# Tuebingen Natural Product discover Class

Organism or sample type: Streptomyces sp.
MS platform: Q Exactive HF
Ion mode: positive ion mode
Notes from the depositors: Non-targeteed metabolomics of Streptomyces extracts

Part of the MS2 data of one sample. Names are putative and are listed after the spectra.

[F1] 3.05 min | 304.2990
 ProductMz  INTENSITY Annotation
    58.066         36   C3H8N+
    74.097          4  C4H12N+
    91.055         96    C7H7+
   212.237         46 C14H30N+
   224.752          2
   304.299        100 C21H38N+ (precursor)
[F2] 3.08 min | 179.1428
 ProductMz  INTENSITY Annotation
    55.055         10    C4H7+
    59.050         13   C3H7O+
    67.055         32    C5H7+
    69.070         20    C5H9+
    71.049          4
    79.054          9    C6H7+
    81.070         47    C6H9+
    83.049          6   C5H7O+
    83.086         13   C6H11+
    91.055         11    C7H7+
    93.071         12    C7H9+
    95.086        100   C7H11+
    97.065          6   C6H9O+
   105.070         18    C8H9+
   107.086         12   C8H11+
   109.101         23   C8H13+
   119.086         34   C9H11+
   121.065          4   C8H9O+
   121.101         23   C9H13+
   123.080          5  C8H11O+
   123.117          8   C9H15+
   133.101         19  C10H13+
   135.117         12  C10H15+
   137.096         10  C9H13O+
   151.148          5  C11H19+
   161.096         10
   161.132         48  C12H17+
   179.143         83 C12H19O+ (precursor)
[F3] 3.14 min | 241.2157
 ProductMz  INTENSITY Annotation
    55.055         39    C4H7+
    57.070        100    C4H9+
    67.055         27    C5H7+
    69.070        100    C5H9+
    71.086         45   C5H11+
    79.054         17    C6H7+
    81.070         53    C6H9+
    83.086         72   C6H11+
    85.102         26   C6H13+
    93.070         34    C7H9+
    95.086         58   C7H11+
    97.065         26   C6H9O+
    97.101         33   C7H13+
   107.086         37   C8H11+
   109.101         39   C8H13+
   111.080         20  C7H11O+
   111.117         12   C8H15+
   113.096         12  C7H13O+
   121.101         39   C9H13+
   123.116         16   C9H15+
   125.096         21  C8H13O+
   127.112         25  C8H15O+
   135.117         41
   139.111         19  C9H15O+
   149.132         31
   153.127         11 C10H17O+
   205.195         32  C15H25+
   220.870         15
[F4] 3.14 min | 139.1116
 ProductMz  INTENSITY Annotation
    55.018         12   C3H3O+
    55.055         41    C4H7+
    56.965          6
    57.034          8   C3H5O+
    59.050          4   C3H7O+
    67.055         32    C5H7+
    69.034         11   C4H5O+
    69.070        100    C5H9+
    79.055         32    C6H7+
    81.070         67    C6H9+
    83.049         27   C5H7O+
    83.086          5   C6H11+
    91.055          8    C7H7+
    93.070         95    C7H9+
    95.049          6   C6H7O+
    95.086         63   C7H11+
    97.065         28   C6H9O+
    97.101         13   C7H13+
   111.117          5   C8H15+
   121.076          5
   121.101         43   C9H13+
   139.111         61 C9H15O+ (precursor)
[F5] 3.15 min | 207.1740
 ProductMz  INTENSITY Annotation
    57.070         12    C4H9+
    67.055         34    C5H7+
    69.070          8    C5H9+
    71.049          9   C4H7O+
    79.055         11    C6H7+
    81.070         45    C6H9+
    83.086          9   C6H11+
    85.065         13   C5H9O+
    91.054         16    C7H7+
    93.070         25    C7H9+
    95.086         52   C7H11+
    97.065         10   C6H9O+
   105.070         22    C8H9+
   107.086         45   C8H11+
   109.101         55   C8H13+
   119.086         39   C9H11+
   121.101         19   C9H13+
   123.081         11  C8H11O+
   123.117         28   C9H15+
   133.101         51  C10H13+
   135.117         10  C10H15+
   147.116         32  C11H15+
   149.132         15  C11H17+
   161.132         13  C12H17+
   163.147         21
   179.060         27
   189.164        100  C14H21+
   207.174         85 C14H23O+ (precursor)
[F6] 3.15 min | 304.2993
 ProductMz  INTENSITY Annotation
    58.066         39   C3H8N+
    91.055         99    C7H7+
   212.237         44 C14H30N+
   304.299        100 C21H38N+ (precursor)
[F7] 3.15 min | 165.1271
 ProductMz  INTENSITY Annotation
    55.055          7    C4H7+
    57.034          3
    67.055         40    C5H7+
    69.034          6   C4H5O+
    69.070         26    C5H9+
    79.055         11    C6H7+
    81.070        100    C6H9+
    83.049          4
    91.055         17    C7H7+
    93.070         20    C7H9+
    95.049          4
    95.086         97   C7H11+
    97.065          3
   105.070         24    C8H9+
   106.073          4
   107.086         18   C8H11+
   109.065          6   C7H9O+
   109.101          6   C8H13+
   118.963          2
   119.085         19   C9H11+
   121.101         19   C9H13+
   123.080          4  C8H11O+
   123.117          7   C9H15+
   137.096          3
   137.133         15  C10H17+
   141.978          6
   147.117         47  C11H15+
   165.127         72 C11H17O+ (precursor)
[F8] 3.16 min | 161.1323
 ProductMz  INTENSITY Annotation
    55.055          6    C4H7+
    62.006          2
    67.055          9    C5H7+
    69.070          7    C5H9+
    78.950          3
    79.055          4    C6H7+
    81.070         14    C6H9+
    82.961          2
    88.022          4
    91.055         27    C7H7+
    93.070         11    C7H9+
    95.086          7   C7H11+
   105.070         56    C8H9+
   107.085          4   C8H11+
   114.971          3
   116.053          2
   117.070          3
   119.086         81   C9H11+
   133.065         43
   133.101         55  C10H13+
   137.987          8
   161.132        100 C12H17+ (precursor)
[F9] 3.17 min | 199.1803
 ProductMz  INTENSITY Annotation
    55.055          3
    69.070          3
    71.050          2
    72.045          7  C3H6NO+
    74.097        100  C4H12N+
    81.070          2
    83.086          8   C6H11+
    93.070          3
    95.086          2
   100.076         28 C5H10NO+
   121.101          2
   199.180         27 C11H23N2O+ (precursor)
[F10] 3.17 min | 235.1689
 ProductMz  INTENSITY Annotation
    53.028          5
    57.071         38    C4H9+
    81.070         12    C6H9+
    93.070          5    C7H9+
    95.086         10   C7H11+
   105.070          8    C8H9+
   107.086          8   C8H11+
   109.102          5   C8H13+
   114.151          5
   119.085          7   C9H11+
   121.101          5   C9H13+
   133.064          6   C9H9O+
   133.101          9  C10H13+
   135.116          8  C10H15+
   137.097          5  C9H13O+
   147.117         11  C11H15+
   149.134          4
   161.096          5 C11H13O+
   161.132          5  C12H17+
   175.149          8  C13H19+
   179.106         34
   189.164          9  C14H21+
   217.059          5
   217.159          7 C15H21O+
   217.195          4
   235.169        100 C15H23O2+ (precursor)
[F11] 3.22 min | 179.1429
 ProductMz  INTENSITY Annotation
    55.055          9    C4H7+
    57.034          6   C3H5O+
    57.071         10    C4H9+
    59.050         34   C3H7O+
    67.055         20    C5H7+
    69.070         19    C5H9+
    79.055         13    C6H7+
    81.070         54    C6H9+
    83.050          9   C5H7O+
    83.086         13   C6H11+
    91.055         22    C7H7+
    93.070         25    C7H9+
    95.086         63   C7H11+
    97.065         13   C6H9O+
   105.070         38    C8H9+
   107.086         28   C8H11+
   109.065         12   C7H9O+
   109.101         22   C8H13+
   119.086         68   C9H11+
   121.101         30   C9H13+
   123.081         16  C8H11O+
   133.101         42  C10H13+
   135.117         37  C10H15+
   137.096         16  C9H13O+
   147.027         10
   161.096         20
   161.132        100  C12H17+
   179.143         82 C12H19O+ (precursor)
[F12] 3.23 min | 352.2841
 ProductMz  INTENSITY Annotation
    58.066         31   C3H8N+
    72.081         13  C4H10N+
    74.097          7  C4H12N+
    91.055         15    C7H7+
   117.042          3
   130.123         38 C7H16NO+
   134.097          7  C9H12N+
   135.105          8
   160.079          4
   224.739          5
   250.180        100 C15H24NO2+
   310.723          3
   334.274          4
   352.283         12 C21H38NO3+ (precursor)

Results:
F1 (304.2990): [M]+ of C21H38N: Benzododecinium, CCCCCCCCCCCC[N+](C)(C)Cc1ccccc1, or an isomer much like it. Class: Benzene and substituted derivatives. Estimated probability 0.97.
Ranked candidates for C21H38N [M]+: Benzododecinium, CCCCCCCCCCCC[N+](C)(C)Cc1ccccc1: 97% | not listed: 3%
F2 (179.1428): Composition C12H19O+; not identified further.
F3 (241.2157): Composition C15H29O2+; not identified further.
F4 (139.1116): Composition C9H15O+; not identified further. Estimated probability 1.00.
F5 (207.1740): Composition C14H23O+; not identified further. Estimated probability 1.00.
F6 (304.2993): [M]+ of C21H38N: Benzododecinium, CCCCCCCCCCCC[N+](C)(C)Cc1ccccc1, or an isomer much like it. Class: Benzene and substituted derivatives. Estimated probability 0.97.
Ranked candidates for C21H38N [M]+: Benzododecinium, CCCCCCCCCCCC[N+](C)(C)Cc1ccccc1: 97% | not listed: 3%
F7 (165.1271): Composition C11H17O+; not identified further. Estimated probability 1.00.
F8 (161.1323): Composition C12H17+; not identified further.
F9 (199.1803): C11H23N2O+; most likely C11H22N2O as [M+H]+. No structure assigned. Class: Organic carbonic acids and derivatives.
Ranked candidates for C11H22N2O [M+H]+: 3-cyclohexyl-1,1-diethylurea, CCN(CC)C(=O)NC1CCCCC1: 20% | not listed: 80%
F10 (235.1689): C15H23O2+; most likely C15H22O2 as [M+H]+. No structure assigned. Estimated probability 0.95.
Ranked candidates for C15H22O2 [M+H]+: 3,5-Ditert-butyl-4-hydroxybenzaldehyde, CC(C)(C)c1cc(C=O)cc(C(C)(C)C)c1O: 18% | 3,5-Di-tert-butylsalicylaldehyde, CC(C)(C)c1cc(C=O)c(O)c(C(C)(C)C)c1: 13% | 3,5-Di-tert-butylbenzoic acid, CC(C)(C)c1cc(C(=O)O)cc(C(C)(C)C)c1: 4% | not listed: 65%
F11 (179.1429): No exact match. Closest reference: 12-Hydroxy lauric acid, O=C(O)CCCCCCCCCCCO ([M+H-2H2O]+ 181.1587), shifted by -2.0157 (-H2). That gives C12H19O+. Treat the relationship as a lead only.
F12 (352.2841): Composition C21H38NO3+; not identified further.
